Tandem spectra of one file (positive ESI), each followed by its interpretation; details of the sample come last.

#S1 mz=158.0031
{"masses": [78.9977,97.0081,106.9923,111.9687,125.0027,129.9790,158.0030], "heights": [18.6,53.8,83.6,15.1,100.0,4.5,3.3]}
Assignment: Not annotated. Retention 0.9 min.

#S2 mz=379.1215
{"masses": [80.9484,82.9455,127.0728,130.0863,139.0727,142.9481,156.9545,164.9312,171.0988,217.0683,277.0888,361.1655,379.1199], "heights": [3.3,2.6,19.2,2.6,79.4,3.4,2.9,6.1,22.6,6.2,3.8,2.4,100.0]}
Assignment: No confident match or formula. Retention 1.0 min.

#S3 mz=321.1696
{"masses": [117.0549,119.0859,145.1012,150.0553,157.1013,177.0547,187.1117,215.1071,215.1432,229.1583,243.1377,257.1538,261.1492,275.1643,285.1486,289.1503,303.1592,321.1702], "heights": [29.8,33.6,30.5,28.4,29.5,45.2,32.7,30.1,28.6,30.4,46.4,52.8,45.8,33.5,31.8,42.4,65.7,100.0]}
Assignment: Ion formula C18H25O5+; adduct and structure open. Confidence 0.99. Retention 0.6 min.
Assigned peaks: 117.0549: C5H9O3+ | 119.0859: C9H11+ | 145.1012: C11H13+ | 157.1013: C12H13+ | 177.0547: C10H9O3+ | 187.1117: C13H15O+ | 215.1071: C14H15O2+ | 215.1432: C15H19O+ | 229.1583: C16H21O+ (C2H4O4 lost) | 243.1377: C16H19O2+ (C2H6O3 lost) | 257.1538: C17H21O2+ (CH2O2 + H2O lost) | 261.1492: C16H21O3+ (C2H4O2 lost) | 275.1643: C17H23O3+ (CH2O2 lost) | 285.1486: C18H21O3+ (2 H2O lost) | 303.1592: C18H23O4+ (H2O lost) | 321.1702: C18H25O5+ precursor

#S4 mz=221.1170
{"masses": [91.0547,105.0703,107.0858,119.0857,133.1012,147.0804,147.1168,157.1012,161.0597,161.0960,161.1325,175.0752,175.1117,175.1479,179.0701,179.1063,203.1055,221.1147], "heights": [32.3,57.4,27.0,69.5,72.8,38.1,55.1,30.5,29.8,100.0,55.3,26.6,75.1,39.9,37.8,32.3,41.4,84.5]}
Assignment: Unassigned. Retention 0.5 min.

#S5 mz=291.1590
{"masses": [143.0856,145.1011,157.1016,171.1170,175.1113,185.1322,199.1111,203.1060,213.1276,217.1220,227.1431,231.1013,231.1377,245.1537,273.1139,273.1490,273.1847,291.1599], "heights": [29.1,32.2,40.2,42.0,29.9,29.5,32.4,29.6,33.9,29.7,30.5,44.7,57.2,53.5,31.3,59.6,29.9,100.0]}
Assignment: Ion formula C17H23O4+; adduct and structure open. Confidence 1.00. Retention 0.6 min.
Assigned peaks: 143.0856: C11H11+ | 145.1011: C11H13+ | 157.1016: C12H13+ | 171.1170: C13H15+ | 175.1113: C12H15O+ | 185.1322: C14H17+ | 199.1111: C14H15O+ (C3H8O3 lost) | 203.1060: C13H15O2+ (C4H8O2 lost) | 213.1276: C15H17O+ (C2H6O3 lost) | 217.1220: C14H17O2+ (C3H6O2 lost) | 227.1431: C16H19O+ (CH2O2 + H2O lost) | 231.1013: C14H15O3+ (C3H8O lost) | 231.1377: C15H19O2+ (C2H4O2 lost) | 245.1537: C16H21O2+ (CH2O2 lost) | 273.1490: C17H21O3+ (H2O lost) | 291.1599: C17H23O4+ precursor

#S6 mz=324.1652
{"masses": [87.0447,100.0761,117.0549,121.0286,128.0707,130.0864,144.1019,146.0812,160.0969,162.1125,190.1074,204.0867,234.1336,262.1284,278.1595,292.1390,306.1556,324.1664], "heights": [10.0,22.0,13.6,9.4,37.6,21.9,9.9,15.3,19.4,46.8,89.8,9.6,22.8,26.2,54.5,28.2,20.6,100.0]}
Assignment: Likely formula C13H25NO8 ([M+H]+, ion C13H26NO8+). Class: Carboxylic acids and derivatives. Confidence 0.75. Retention 1.1 min.
Assigned peaks: 87.0447: C4H7O2+ | 100.0761: C5H10NO+ | 117.0549: C5H9O3+ | 121.0286: C7H5O2+ | 128.0707: C6H10NO2+ | 130.0864: C6H12NO2+ | 144.1019: C7H14NO2+ | 146.0812: C6H12NO3+ | 160.0969: C7H14NO3+ | 162.1125: C7H16NO3+ | 190.1074: C8H16NO4+ | 204.0867: C8H14NO5+ | 234.1336: C10H20NO5+ (C3H6O3 lost) | 262.1284: C11H20NO6+ (C2H6O2 lost) | 278.1595: C12H24NO6+ (CH2O2 lost) | 292.1390: C12H22NO7+ (CH4O lost) | 306.1556: C13H24NO7+ (H2O lost) | 324.1664: C13H26NO8+ precursor

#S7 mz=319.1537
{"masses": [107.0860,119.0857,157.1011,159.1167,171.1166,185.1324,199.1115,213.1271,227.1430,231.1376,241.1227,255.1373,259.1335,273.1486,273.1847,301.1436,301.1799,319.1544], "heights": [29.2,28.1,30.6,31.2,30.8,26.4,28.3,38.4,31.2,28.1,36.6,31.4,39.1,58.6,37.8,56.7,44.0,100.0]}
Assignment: Ion formula C18H23O5+; adduct and structure open. Confidence 1.00. Retention 0.5 min.
Assigned peaks: 107.0860: C8H11+ | 119.0857: C9H11+ | 157.1011: C12H13+ | 159.1167: C12H15+ | 171.1166: C13H15+ | 185.1324: C14H17+ | 199.1115: C14H15O+ | 213.1271: C15H17O+ | 227.1430: C16H19O+ (C2H4O4 lost) | 231.1376: C15H19O2+ (C3H4O3 lost) | 241.1227: C16H17O2+ (C2H6O3 lost) | 255.1373: C17H19O2+ (CH2O2 + H2O lost) | 259.1335: C16H19O3+ (C2H4O2 lost) | 273.1486: C17H21O3+ (CH2O2 lost) | 301.1436: C18H21O4+ (H2O lost) | 319.1544: C18H23O5+ precursor

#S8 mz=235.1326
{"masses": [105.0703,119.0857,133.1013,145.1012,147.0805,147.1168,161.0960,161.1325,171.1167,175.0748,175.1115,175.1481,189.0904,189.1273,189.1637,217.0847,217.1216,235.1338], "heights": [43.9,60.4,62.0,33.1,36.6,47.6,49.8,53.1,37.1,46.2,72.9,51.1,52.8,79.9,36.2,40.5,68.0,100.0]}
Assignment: Ion formula C14H19O3+; adduct and structure open. Confidence 1.00. Retention 0.5 min.
Assigned peaks: 105.0703: C8H9+ | 119.0857: C9H11+ | 133.1013: C10H13+ | 145.1012: C11H13+ (C3H6O3 lost) | 147.0805: C10H11O+ (C4H8O2 lost) | 147.1168: C11H15+ (C3H4O3 lost) | 161.0960: C11H13O+ (C3H6O2 lost) | 161.1325: C12H17+ (C2H2O3 lost) | 171.1167: C13H15+ (CH2O2 + H2O lost) | 175.0748: C11H11O2+ (C3H8O lost) | 175.1115: C12H15O+ (C2H4O2 lost) | 189.0904: C12H13O2+ (C2H6O lost) | 189.1273: C13H17O+ (CH2O2 lost) | 217.1216: C14H17O2+ (H2O lost) | 235.1338: C14H19O3+ precursor

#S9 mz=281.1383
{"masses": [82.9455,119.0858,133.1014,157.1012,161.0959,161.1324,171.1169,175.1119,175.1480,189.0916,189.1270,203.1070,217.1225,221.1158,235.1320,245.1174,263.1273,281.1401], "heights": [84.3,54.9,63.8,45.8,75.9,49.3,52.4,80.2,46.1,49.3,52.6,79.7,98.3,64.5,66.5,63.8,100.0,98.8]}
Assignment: Likely formula C15H20O5 ([M+H]+, ion C15H21O5+). Confidence 0.91. Retention 0.6 min.
Assigned peaks: 119.0858: C9H11+ | 133.1014: C10H13+ | 157.1012: C12H13+ | 161.0959: C11H13O+ | 161.1324: C12H17+ | 171.1169: C13H15+ | 175.1119: C12H15O+ | 175.1480: C13H19+ | 189.0916: C12H13O2+ (C3H8O3 lost) | 189.1270: C13H17O+ (C2H4O4 lost) | 203.1070: C13H15O2+ (C2H6O3 lost) | 217.1225: C14H17O2+ (CH2O2 + H2O lost) | 235.1320: C14H19O3+ (CH2O2 lost) | 245.1174: C15H17O3+ (2 H2O lost) | 263.1273: C15H19O4+ (H2O lost) | 281.1401: C15H21O5+ precursor

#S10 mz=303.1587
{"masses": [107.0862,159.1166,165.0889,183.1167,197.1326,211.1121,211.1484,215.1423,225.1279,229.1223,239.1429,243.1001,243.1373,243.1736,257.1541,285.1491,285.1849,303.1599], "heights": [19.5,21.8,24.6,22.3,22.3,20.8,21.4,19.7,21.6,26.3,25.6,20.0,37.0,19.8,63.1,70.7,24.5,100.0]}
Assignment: Ion formula C18H23O4+; adduct and structure open. Confidence 1.00. Retention 0.5 min.
Assigned peaks: 107.0862: C8H11+ | 159.1166: C12H15+ | 183.1167: C14H15+ | 197.1326: C15H17+ | 211.1121: C15H15O+ (C3H8O3 lost) | 211.1484: C16H19+ (C2H4O4 lost) | 215.1423: C15H19O+ (C3H4O3 lost) | 225.1279: C16H17O+ (C2H6O3 lost) | 229.1223: C15H17O2+ (C3H6O2 lost) | 239.1429: C17H19O+ (CH2O2 + H2O lost) | 243.1373: C16H19O2+ (C2H4O2 lost) | 257.1541: C17H21O2+ (CH2O2 lost) | 285.1491: C18H21O3+ (H2O lost) | 303.1599: C18H23O4+ precursor

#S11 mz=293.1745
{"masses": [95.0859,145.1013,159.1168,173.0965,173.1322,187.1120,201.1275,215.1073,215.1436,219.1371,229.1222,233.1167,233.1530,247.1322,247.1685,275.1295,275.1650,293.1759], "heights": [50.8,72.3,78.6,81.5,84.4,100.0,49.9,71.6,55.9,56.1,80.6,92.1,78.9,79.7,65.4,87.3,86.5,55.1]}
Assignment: Ion formula C17H25O4+; adduct and structure open. Confidence 1.00. Retention 0.7 min.
Assigned peaks: 95.0859: C7H11+ | 145.1013: C11H13+ | 159.1168: C12H15+ | 173.0965: C12H13O+ | 173.1322: C13H17+ | 187.1120: C13H15O+ | 201.1275: C14H17O+ (C3H8O3 lost) | 215.1073: C14H15O2+ (C3H10O2 lost) | 215.1436: C15H19O+ (C2H6O3 lost) | 219.1371: C14H19O2+ (C3H6O2 lost) | 229.1222: C15H17O2+ (C2H8O2 lost) | 233.1167: C14H17O3+ (C3H8O lost) | 233.1530: C15H21O2+ (C2H4O2 lost) | 247.1322: C15H19O3+ (C2H6O lost) | 247.1685: C16H23O2+ (CH2O2 lost) | 275.1650: C17H23O3+ (H2O lost) | 293.1759: C17H25O4+ precursor

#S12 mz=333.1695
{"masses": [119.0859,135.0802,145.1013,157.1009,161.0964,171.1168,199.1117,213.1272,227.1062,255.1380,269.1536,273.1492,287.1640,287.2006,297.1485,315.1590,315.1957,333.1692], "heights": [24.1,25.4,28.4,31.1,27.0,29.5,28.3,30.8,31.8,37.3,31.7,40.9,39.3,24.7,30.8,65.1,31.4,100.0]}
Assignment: Ion formula C19H25O5+; adduct and structure open. Confidence 1.00. Retention 0.5 min.
Assigned peaks: 119.0859: C9H11+ | 135.0802: C9H11O+ | 145.1013: C11H13+ | 157.1009: C12H13+ | 161.0964: C11H13O+ | 171.1168: C13H15+ | 199.1117: C14H15O+ | 213.1272: C15H17O+ | 227.1062: C15H15O2+ | 255.1380: C17H19O2+ (C2H6O3 lost) | 269.1536: C18H21O2+ (CH2O2 + H2O lost) | 273.1492: C17H21O3+ (C2H4O2 lost) | 287.1640: C18H23O3+ (CH2O2 lost) | 297.1485: C19H21O3+ (2 H2O lost) | 315.1590: C19H23O4+ (H2O lost) | 333.1692: C19H25O5+ precursor

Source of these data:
Source given for the study: environmental samples
Mass spectrometer: Q Exactive
Preparation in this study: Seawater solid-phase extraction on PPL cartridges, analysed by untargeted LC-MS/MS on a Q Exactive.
Extract: PPL solid-phase extraction
Material: coastal sea water DOM
Title: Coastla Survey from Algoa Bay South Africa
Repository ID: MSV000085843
